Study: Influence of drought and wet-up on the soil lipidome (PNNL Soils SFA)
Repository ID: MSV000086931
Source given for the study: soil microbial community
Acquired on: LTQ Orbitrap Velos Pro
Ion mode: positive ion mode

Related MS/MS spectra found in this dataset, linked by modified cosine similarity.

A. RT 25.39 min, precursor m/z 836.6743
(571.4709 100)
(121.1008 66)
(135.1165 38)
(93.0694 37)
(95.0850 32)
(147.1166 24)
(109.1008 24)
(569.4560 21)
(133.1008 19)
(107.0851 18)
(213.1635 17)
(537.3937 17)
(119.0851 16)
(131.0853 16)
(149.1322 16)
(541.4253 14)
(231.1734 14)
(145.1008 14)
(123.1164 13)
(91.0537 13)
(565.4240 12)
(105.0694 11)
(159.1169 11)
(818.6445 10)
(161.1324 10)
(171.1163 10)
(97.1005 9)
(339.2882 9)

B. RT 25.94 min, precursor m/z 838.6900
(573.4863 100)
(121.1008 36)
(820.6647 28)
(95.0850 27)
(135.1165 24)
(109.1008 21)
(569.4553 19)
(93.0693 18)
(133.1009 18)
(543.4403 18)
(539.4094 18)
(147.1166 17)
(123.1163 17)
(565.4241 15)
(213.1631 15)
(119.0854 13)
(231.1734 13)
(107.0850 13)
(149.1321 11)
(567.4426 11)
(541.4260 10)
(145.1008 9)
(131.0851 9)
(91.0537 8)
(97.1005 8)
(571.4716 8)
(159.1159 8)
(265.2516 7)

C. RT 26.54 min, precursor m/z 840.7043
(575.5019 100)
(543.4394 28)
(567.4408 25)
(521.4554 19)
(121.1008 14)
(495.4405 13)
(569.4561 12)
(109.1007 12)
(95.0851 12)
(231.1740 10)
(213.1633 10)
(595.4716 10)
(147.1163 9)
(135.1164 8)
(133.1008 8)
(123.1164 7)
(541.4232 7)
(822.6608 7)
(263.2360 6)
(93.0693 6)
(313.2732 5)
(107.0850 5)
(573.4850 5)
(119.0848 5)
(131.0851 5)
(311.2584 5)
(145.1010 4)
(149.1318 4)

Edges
B vs A: delta m/z 2.0157, +H2
C vs A: delta m/z 4.0301, +H4

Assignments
A: Level 3: TG 50:8 | C53H86O6 | [M+NH4]+.
B: Ion C53H92NO6+, likely [M+NH4]+ of C53H88O6; structure open.
C: Lipid: TG 50:6 (C53H90O6, [M+NH4]+).
